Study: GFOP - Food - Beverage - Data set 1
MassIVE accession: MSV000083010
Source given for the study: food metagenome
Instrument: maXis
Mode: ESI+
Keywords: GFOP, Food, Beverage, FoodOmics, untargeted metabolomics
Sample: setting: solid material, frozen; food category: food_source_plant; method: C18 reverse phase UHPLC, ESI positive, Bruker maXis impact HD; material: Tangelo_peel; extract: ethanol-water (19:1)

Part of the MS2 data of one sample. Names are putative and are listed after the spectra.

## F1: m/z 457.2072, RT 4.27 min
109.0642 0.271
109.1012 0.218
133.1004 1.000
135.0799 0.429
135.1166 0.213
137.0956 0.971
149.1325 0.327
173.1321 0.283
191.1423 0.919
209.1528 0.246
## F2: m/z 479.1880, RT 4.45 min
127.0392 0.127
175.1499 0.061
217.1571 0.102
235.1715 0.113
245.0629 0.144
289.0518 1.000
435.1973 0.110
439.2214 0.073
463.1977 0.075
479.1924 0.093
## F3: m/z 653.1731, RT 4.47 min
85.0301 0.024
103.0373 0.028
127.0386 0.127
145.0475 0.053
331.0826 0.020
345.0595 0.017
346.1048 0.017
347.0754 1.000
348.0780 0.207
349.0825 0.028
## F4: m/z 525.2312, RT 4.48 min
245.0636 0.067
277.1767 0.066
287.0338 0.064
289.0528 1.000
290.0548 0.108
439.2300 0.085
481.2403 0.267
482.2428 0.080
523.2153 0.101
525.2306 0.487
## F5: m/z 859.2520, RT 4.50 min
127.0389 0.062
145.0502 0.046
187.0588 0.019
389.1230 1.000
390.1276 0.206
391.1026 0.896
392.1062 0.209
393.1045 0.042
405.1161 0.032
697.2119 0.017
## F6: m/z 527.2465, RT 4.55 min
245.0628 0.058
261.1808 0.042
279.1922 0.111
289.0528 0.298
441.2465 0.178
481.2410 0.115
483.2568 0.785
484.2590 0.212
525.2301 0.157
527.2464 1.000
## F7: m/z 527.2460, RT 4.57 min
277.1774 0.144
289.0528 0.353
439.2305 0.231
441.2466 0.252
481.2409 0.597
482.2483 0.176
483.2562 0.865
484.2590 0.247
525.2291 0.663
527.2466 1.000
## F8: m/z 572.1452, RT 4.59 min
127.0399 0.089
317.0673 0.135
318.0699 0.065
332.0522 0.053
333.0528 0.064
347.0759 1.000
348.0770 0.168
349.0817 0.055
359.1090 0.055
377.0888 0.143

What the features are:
F1 (457.2072): Fragments: 137.0956 C9H13O+, 133.1004 C10H13+. Likely formula C22H32O10 ([M+H]+, ion C22H33O10+). Estimated probability 0.94.
Candidates for C22H32O10 [M+H]+, with the chance of each: CC1=CC(=O)CC(C)(C)C1C=CC(C)OC1OC(COC(=O)CC(=O)O)C(O)C(O)C1O (in silico), p=0.19; none of these, p=0.81
F2 (479.1880): Likely formula C22H32O10 ([M+Na]+, ion C22H32NaO10+). Estimated probability 0.93.
Candidates for C22H32O10 [M+Na]+, with the chance of each: CC1=CC(=O)CC(C)(C)C1C=CC(C)OC1OC(COC(=O)CC(=O)O)C(O)C(O)C1O (in silico), p=0.16; CC(=O)C=CC1C(C)=CC(OC2OC(COC(=O)CC(=O)O)C(O)C(O)C2O)CC1(C)C (in silico), p=0.03; none of these, p=0.81
F3 (653.1731): The ion is C29H33O17+.
F4 (525.2312): Likely formula C24H38O11 ([M+Na]+, ion C24H38NaO11+).
F5 (859.2520): No confident match or formula.
F6 (527.2465): Likely formula C24H40O11 ([M+Na]+, ion C24H40NaO11+). Likely class: Prenol lipids. Estimated probability 0.97.
F7 (527.2460): Likely formula C24H40O11 ([M+Na]+, ion C24H40NaO11+). Estimated probability 0.93.
F8 (572.1452): Unknown.
